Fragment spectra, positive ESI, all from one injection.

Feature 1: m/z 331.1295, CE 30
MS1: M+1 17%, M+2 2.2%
TOP [50-100%]: 271.108 [C15H15N2O3+],299.103 [C16H15N2O4+],314.127 [C17H18N2O4+•],331.129 [precursor]
HIGH [20-50%]: 188.071 [C11H10NO2+],229.098 [C13H13N2O2+],243.113 [C14H15N2O2+]
MID [5-20%]: 126.055 [C6H8NO2+],147.068,153.078,162.055 [C9H8NO2+],199.087 [C12H11N2O+],213.102,227.117,230.105 [C13H14N2O2+•],231.113 [C13H15N2O2+],286.132 [C16H18N2O3+•],296.117
Call: Best ion formula, uncertain: C17H19N2O5+. Retention 68 s.

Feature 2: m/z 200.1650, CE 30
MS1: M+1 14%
TOP [50-100%]: 81.070 [C6H9+],85.065 [C5H9O+],95.086 [C7H11+],147.117 [C11H15+]
HIGH [20-50%]: 67.054 [C5H7+],69.070 [C5H9+],71.049 [C4H7O+],141.001,165.128 [C11H17O+],183.138 [C11H19O2+]
MID [5-20%]: 95.049 [C6H7O+],105.070 [C8H9+],119.086 [C9H11+],121.101 [C9H13+],123.117 [C9H15+],137.133 [C10H17+],158.027,200.165 [precursor]
Call: Composition C11H22NO2+; not identified further. Retention 70 s.

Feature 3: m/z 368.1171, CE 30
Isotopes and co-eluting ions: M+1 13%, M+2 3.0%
TOP [50-100%]: 203.071 [C12H11O3+],288.160 [C17H22NO3+]
HIGH [20-50%]: 368.116 [precursor]
MID [5-20%]: 112.076 [C6H10NO+],137.060 [C8H9O2+]
LOW [0-5%]: 84.081 [C5H10N+],86.096 [C5H12N+],152.107,175.076
Call: Likely formula C17H21NO6S ([M+H]+, ion C17H22NO6S+). Retention 77 s.
Candidates for C17H21NO6S [M+H]+, with the chance of each: COc1cc(C=CC=CC(=O)N2CCCCC2)ccc1OS(=O)(=O)O (in silico), p=0.21 | other, p=0.79

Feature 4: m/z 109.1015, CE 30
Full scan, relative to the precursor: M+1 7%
TOP [50-100%]: 67.054 [C5H7+],109.101 [precursor]
HIGH [20-50%]: 81.070 [C6H9+]
MID [5-20%]: 55.055 [C4H7+]
LOW [0-5%]: 79.055
Call: Composition C8H13+; not identified further. Retention 74 s.

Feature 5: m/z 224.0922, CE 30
TOP [50-100%]: 164.071 [C9H10NO2+]
MID [5-20%]: 150.055 [C8H8NO2+],155.975,182.082 [C9H12NO3+],200.973
LOW [0-5%]: 156.983,177.957,224.094 [precursor]
Call: Likely formula C11H13NO4 ([M+H]+, ion C11H14NO4+). Retention 70 s.
Candidates for C11H13NO4 [M+H]+, with the chance of each: 3-(3-acetamido-4-hydroxyphenyl)propanoic acid, CC(=O)Nc1cc(CCC(=O)O)ccc1O, p=0.26 | other, p=0.74

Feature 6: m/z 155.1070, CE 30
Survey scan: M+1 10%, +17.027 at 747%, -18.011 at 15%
TOP [50-100%]: 67.054 [C5H7+]
HIGH [20-50%]: 109.101 [C8H13+]
MID [5-20%]: 55.055 [C4H7+],59.050 [C3H7O+],81.070 [C6H9+],83.086 [C6H11+]
LOW [0-5%]: 57.034,71.049,85.065,91.054,95.086 [C7H11+],111.081,137.097,155.107 [precursor]
Call: Likely formula C9H14O2 ([M+H]+, ion C9H15O2+). Retention 74 s.

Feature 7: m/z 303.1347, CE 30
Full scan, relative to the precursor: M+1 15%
TOP [50-100%]: 255.113 [C15H15N2O2+],303.135 [precursor]
HIGH [20-50%]: 151.063 [C8H9NO2+•],225.103 [C14H13N2O+],238.111 [C15H14N2O+•],239.118 [C15H15N2O+],253.098 [C15H13N2O2+],257.129 [C15H17N2O2+],269.129
MID [5-20%]: 163.039 [C9H7O3+],164.071 [C9H10NO2+],244.994,253.133,256.121 [C15H16N2O2+•],268.121 [C16H16N2O2+•],271.109 [C15H15N2O3+],285.125 [C16H17N2O3+],286.133
Call: Composition C16H19N2O4+; not identified further. Retention 72 s.

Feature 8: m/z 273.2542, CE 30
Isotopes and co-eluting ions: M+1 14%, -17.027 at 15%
TOP [50-100%]: 228.196 [C13H26NO2+]
HIGH [20-50%]: 193.159
MID [5-20%]: 69.070 [C5H9+],83.085 [C6H11+],95.086 [C7H11+],109.102 [C8H13+],115.887,175.149,211.169
Call: Composition C15H33N2O2+; not identified further. This ion alone may not settle the call. Retention 68 s.

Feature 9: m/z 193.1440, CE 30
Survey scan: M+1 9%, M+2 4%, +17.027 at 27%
TOP [50-100%]: 59.049 [C3H7O+]
MID [5-20%]: 57.034 [C3H5O+]
LOW [0-5%]: 117.091 [C6H13O2+]
Call: Likely formula C9H20O4 ([M+H]+, ion C9H21O4+). Retention 77 s.
Candidates for C9H20O4 [M+H]+, with the chance of each: 2-[2-(2-hydroxypropoxy)propoxy]propan-1-ol, CC(O)COC(C)COC(C)CO, p=0.11 | 3-[3-(3-hydroxypropoxy)propoxy]propan-1-ol, OCCCOCCCOCCCO, p=0.11 | 1-[2-(2-hydroxypropoxy)propoxy]propan-2-ol, CC(O)COCC(C)OCC(C)O, p=0.05 | other, p=0.73

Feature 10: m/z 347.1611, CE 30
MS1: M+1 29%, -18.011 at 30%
TOP [50-100%]: 115.039 [C5H7O3+],174.092 [C11H12NO+],190.087 [C11H12NO2+],191.082 [C10H11N2O2+],212.093 [C10H14NO4+],215.119 [C13H15N2O+],216.103 [C13H14NO2+],231.114 [C13H15N2O2+],255.113 [C15H15N2O2+],269.128 [C16H17N2O2+],283.108 [C16H15N2O3+],315.134 [C17H19N2O4+],329.151 [C18H21N2O4+],347.161 [precursor]
HIGH [20-50%]: 136.076 [C8H10NO+],138.055 [C7H8NO2+],148.076 [C9H10NO+],233.128 [C13H17N2O2+]
Call: Best ion formula, uncertain: C18H23N2O5+. Retention 71 s.

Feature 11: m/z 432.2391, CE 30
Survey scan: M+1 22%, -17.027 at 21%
TOP [50-100%]: 105.070 [C8H9+]
HIGH [20-50%]: 121.065 [C8H9O+]
MID [5-20%]: 69.033 [C4H5O+],119.086 [C9H11+],267.123 [C14H19O5+],387.180
LOW [0-5%]: 81.033,93.070,147.065 [C6H11O4+],151.075
Call: Best ion formula, uncertain: C24H34NO6+. Retention 69 s.

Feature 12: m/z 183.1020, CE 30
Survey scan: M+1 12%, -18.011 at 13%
TOP [50-100%]: 99.044 [C5H7O2+],165.091 [C10H13O2+],183.102 [precursor]
HIGH [20-50%]: 81.070 [C6H9+],95.086 [C7H11+],123.081 [C8H11O+],125.060 [C7H9O2+],127.076 [C7H11O2+],137.096 [C9H13O+],155.107 [C9H15O2+]
MID [5-20%]: 71.049 [C4H7O+],93.070 [C7H9+],97.065 [C6H9O+],119.086 [C9H11+],147.044,147.080 [C10H11O+],155.975,177.956
Call: Composition C10H15O3+; not identified further. Retention 70 s.

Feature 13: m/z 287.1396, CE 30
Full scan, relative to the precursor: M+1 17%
TOP [50-100%]: 269.129 [C16H17N2O2+]
MID [5-20%]: 225.103 [C14H13N2O+],238.111 [C15H14N2O+•],241.134 [C15H17N2O+],251.118 [C16H15N2O+],287.139 [precursor]
LOW [0-5%]: 207.066,213.139,224.107,226.111,240.127,254.105
Call: Composition C16H19N2O3+; not identified further. Retention 74 s.

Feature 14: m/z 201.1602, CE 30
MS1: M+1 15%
TOP [50-100%]: 97.102 [C7H13+],124.112 [C8H14N+],152.108 [C9H14NO+]
HIGH [20-50%]: 55.055 [C4H7+],79.054 [C6H7+],81.070 [C6H9+],83.086 [C6H11+],93.070 [C7H9+],107.086 [C8H11+],134.097 [C9H12N+],135.081
MID [5-20%]: 56.050 [C3H6N+],67.054 [C5H7+],68.050 [C4H6N+],125.096 [C8H13O+],127.087 [C6H11N2O+],154.123 [C9H16NO+],170.118 [C9H16NO2+]
Call: Likely formula C10H17NO2 ([M+NH4]+, ion C10H21N2O2+). Retention 71 s.
Candidates for C10H17NO2 [M+NH4]+, with the chance of each: methyl 8-cyanooctanoate, COC(=O)CCCCCCCC#N, p=0.40 | other, p=0.60

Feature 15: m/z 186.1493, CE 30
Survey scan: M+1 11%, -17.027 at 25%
TOP [50-100%]: 67.055 [C5H7+],81.070 [C6H9+]
HIGH [20-50%]: 71.049 [C4H7O+],85.065 [C5H9O+],123.117 [C9H15+],133.101 [C10H13+],151.112 [C10H15O+]
MID [5-20%]: 91.054 [C7H7+],109.101 [C8H13+],169.122 [C10H17O2+],186.149 [precursor]
LOW [0-5%]: 55.055,59.935,95.085,107.086,116.107 [C6H14NO+],126.092 [C7H12NO+],178.002
Call: Composition C10H20NO2+; not identified further. Retention 72 s.

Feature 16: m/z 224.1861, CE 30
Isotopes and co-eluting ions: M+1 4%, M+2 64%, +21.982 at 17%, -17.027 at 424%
TOP [50-100%]: 73.065 [C4H9O+]
HIGH [20-50%]: 131.107 [C7H15O2+]
MID [5-20%]: 59.049 [C3H7O+],200.972
LOW [0-5%]: 57.034,147.066,155.975,177.957,207.159
Call: Likely formula C10H22O4 ([M+NH4]+, ion C10H26NO4+). Retention 66 s.
Candidates for C10H22O4 [M+NH4]+, with the chance of each: COCC(C)OCC(C)OCC(C)O, p=0.25 | other, p=0.75

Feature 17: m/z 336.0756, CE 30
TOP [50-100%]: 163.039 [C9H7O3+],242.996 [C9H7O6S+],301.038 [C12H13O7S+]
HIGH [20-50%]: 123.117 [C9H15+],221.081
MID [5-20%]: 107.086 [C8H11+],169.123 [C10H17O2+]
LOW [0-5%]: 59.049,151.112,161.060 [C10H9O2+],218.997,261.008,319.050
Call: Likely formula C12H14O8S ([M+NH4]+, ion C12H18NO8S+). Retention 71 s.

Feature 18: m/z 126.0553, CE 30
TOP [50-100%]: 126.055 [precursor]
HIGH [20-50%]: 84.045 [C4H6NO+]
MID [5-20%]: 118.069
Call: Composition C6H8NO2+; not identified further. This ion alone may not settle the call. Retention 72 s.

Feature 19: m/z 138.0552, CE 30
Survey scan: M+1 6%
TOP [50-100%]: 138.055 [precursor]
MID [5-20%]: 96.045 [C5H6NO+],124.039 [C6H6NO2+]
LOW [0-5%]: 66.016,66.897,108.045 [C6H6NO+],109.053 [C6H7NO+•],110.060 [C6H8NO+]
Call: Composition C7H8NO2+; not identified further. Class: Pyridines and derivatives. Retention 68 s.

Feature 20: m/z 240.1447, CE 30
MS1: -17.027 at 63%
TOP [50-100%]: 73.029 [C3H5O2+],89.060 [C4H9O2+],195.123 [C8H19O5+]
HIGH [20-50%]: 133.086 [C6H13O3+]
MID [5-20%]: 70.055,74.889,160.075,198.994,223.119
Call: Composition C9H22NO6+; not identified further. Class: Carboxylic acids and derivatives. Retention 74 s.

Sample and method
Sample origin: Homo sapiens
Acquired on: Thermo Q Exactive Plus Orbitrap
Study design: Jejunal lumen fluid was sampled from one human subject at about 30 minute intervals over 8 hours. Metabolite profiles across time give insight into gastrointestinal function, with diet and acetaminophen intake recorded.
Material: jejunum lumen supernatant
Method: HILIC, positive mode
Time: time point 11
Sample: factor: Time point 11
Study: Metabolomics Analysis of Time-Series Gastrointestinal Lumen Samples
